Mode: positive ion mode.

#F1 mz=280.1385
102.0905 7 C5H12NO+
112.0380 7
114.0909 9 C6H12NO+
130.0855 7 C6H12NO2+
143.0568 7
154.0857 10 C8H12NO2+
161.0680 12
180.1002 7
196.0963 7 C10H14NO3+ loss of CH8O4
198.1125 34 C10H16NO3+ loss of CH6O4
216.1229 100 C10H18NO4+ loss of CH2O2 + H2O
217.1260 12
244.1179 29 C11H18NO5+ loss of 2 H2O
262.1279 24 C11H20NO6+ loss of H2O
-> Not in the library, but it fragments like a known compound (CC(C)(C)C(N)C(=O)OCC(=O)C(O)C(O)C(O)CO) offset by -14.0157 = -CH2. Formula C11H21NO7, [M+H]+. The scaffold is a hypothesis. RT 22 s.

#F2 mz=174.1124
84.0806 19 C5H10N+ loss of C3H6O3
91.0544 12 C7H7+ loss of CH9NO3
93.0700 12 C7H9+ loss of CH7NO3
94.0645 33 C6H8N+ loss of C2H8O3
95.0715 17
97.0640 11 C6H9O+ loss of C2H7NO2
98.0602 15 C5H8NO+ loss of C3H8O2
108.0797 54 C7H10N+ loss of CH6O3
109.0779 22
110.0965 62 C7H12N+ loss of CH2O2 + H2O
121.0722 12
128.1060 100 C7H14NO+ loss of CH2O2
133.0644 17
154.0982 11
-> C8H16NO3+; most likely C8H15NO3 as [M+H]+. No structure assigned. Confidence 0.94. RT 25 s.

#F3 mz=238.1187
108.0672 12 C6H8N2+•
109.0759 14 C6H9N2+
119.0597 11 C7H7N2+
121.0771 13
135.0659 9
146.0832 10
147.0912 51 C9H11N2+ loss of C2H5NO3
175.0866 100 C10H11N2O+ loss of CH5NO2
176.0899 14
193.0972 16 C10H13N2O2+ loss of CH3NO
193.1325 46
221.0921 92 C11H13N2O3+ loss of NH3
222.0942 9
238.1186 12 C11H16N3O3+ (precursor)
-> Ion C11H16N3O3+; neutral C11H15N3O3, RDBE 6; structure open. RT 37 s.

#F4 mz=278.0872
86.0604 100 C4H8NO+
111.0067 52 C5H3O3+
112.0379 25 C5H6NO2+
129.0186 22 C5H5O4+
133.0743 17
139.0020 74
149.1073 60
154.0491 100 C7H8NO3+
168.0306 20
177.1026 30
189.1108 31
196.0596 97 C9H10NO4+ loss of CH6O4
201.1094 18
213.1141 21
-> C10H16NO8+; most likely C10H15NO8 as [M+H]+. No structure assigned. Confidence 0.96. RT 47 s.

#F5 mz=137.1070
81.0429 5
94.0637 3 C6H8N+ loss of C2H5N
95.0606 46 C5H7N2+ loss of C3H6
96.0680 29
97.0707 5
107.0616 3
108.0782 4
109.0749 9 C6H9N2+ loss of C2H4
110.1029 3
121.0762 5 C7H9N2+ loss of CH4
122.0846 9 C7H10N2+•
123.0907 3
135.0935 3
137.1068 100 C8H13N2+ (precursor)
-> Ion formula C8H13N2+; adduct and structure open. Possibly formed in the source. Confidence 0.94. RT 48 s.

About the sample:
Species: Solanum tuberosum
Instrument: maXis Impact
Method: C18 reversed-phase, positive polarity, maXis Impact
Flesh color: Purple
Material: potato tuber
Treatment: Chips
Strain: Purple Majesty
Title: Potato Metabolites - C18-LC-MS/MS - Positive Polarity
Tags: Potato metabolites
Repository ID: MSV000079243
